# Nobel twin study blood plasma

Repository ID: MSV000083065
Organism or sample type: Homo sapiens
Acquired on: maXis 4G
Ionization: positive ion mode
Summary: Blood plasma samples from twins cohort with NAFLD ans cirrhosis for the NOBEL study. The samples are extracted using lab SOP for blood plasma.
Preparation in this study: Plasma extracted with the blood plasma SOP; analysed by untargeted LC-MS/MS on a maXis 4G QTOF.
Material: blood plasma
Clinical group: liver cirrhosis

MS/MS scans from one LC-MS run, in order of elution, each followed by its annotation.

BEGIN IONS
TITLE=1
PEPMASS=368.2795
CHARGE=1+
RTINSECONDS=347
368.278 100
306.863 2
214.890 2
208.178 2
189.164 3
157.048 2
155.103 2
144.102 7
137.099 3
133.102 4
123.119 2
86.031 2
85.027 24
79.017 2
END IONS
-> The ion is C21H38NO4+.
Assigned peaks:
- m/z 79.017 C5H3O+
- m/z 85.027 C4H5O2+
- m/z 157.048 C7H9O4+
- m/z 189.164 C14H21+ (loss of C7H17NO4)
- m/z 368.278 precursor

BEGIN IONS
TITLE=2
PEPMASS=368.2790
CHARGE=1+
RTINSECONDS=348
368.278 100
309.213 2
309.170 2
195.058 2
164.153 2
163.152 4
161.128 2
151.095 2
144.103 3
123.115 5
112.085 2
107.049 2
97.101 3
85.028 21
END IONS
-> The ion is C21H38NO4+.
Assigned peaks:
- m/z 85.028 C4H5O2+
- m/z 97.101 C7H13+
- m/z 107.049 C7H7O+
- m/z 151.095 C6H15O4+
- m/z 368.278 precursor

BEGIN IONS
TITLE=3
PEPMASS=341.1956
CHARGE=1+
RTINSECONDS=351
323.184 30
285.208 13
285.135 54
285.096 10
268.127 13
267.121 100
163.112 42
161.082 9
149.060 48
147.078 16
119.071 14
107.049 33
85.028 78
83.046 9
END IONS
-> Likely formula C18H28O6 ([M+H]+, ion C18H29O6+).
Candidates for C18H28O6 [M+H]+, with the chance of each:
- CC(C)(C)c1cc(CCC(=O)OCC(CO)(CO)CO)ccc1O (in silico): 0.22
- none of these: 0.78
Assigned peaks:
- m/z 85.028 C4H5O2+
- m/z 107.049 C7H7O+
- m/z 119.071 C5H11O3+
- m/z 149.060 C9H9O2+ (loss of C9H20O4)
- m/z 163.112 C11H15O+ (loss of C7H14O5)
- m/z 267.121 C14H19O5+ (loss of C4H10O)
- m/z 323.184 C18H27O5+ (loss of H2O)

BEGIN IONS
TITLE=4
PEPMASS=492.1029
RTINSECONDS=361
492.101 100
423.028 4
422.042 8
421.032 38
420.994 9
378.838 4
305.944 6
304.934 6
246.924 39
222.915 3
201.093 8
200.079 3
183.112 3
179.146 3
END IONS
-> No confident match or formula.

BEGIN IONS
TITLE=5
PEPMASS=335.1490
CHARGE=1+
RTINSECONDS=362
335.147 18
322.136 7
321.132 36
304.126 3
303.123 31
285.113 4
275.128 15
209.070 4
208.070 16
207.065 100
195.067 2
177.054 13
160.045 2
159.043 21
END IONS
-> C18H22O6, [M+H]+, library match (level 2). SMILES C(CC(=O)OC)C(C)=CCc1c(O)c2c(c(C)c1OC)COC2=O.
Assigned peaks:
- m/z 159.043 C10H7O2+ (loss of C8H16O4)
- m/z 177.054 C10H9O3+ (loss of C8H14O3)
- m/z 207.065 C11H11O4+ from *Cc1c(O)c2c(c(C)c1OC)COC2=O
- m/z 321.132 C17H21O6+ (loss of CH2)
- m/z 335.147 precursor
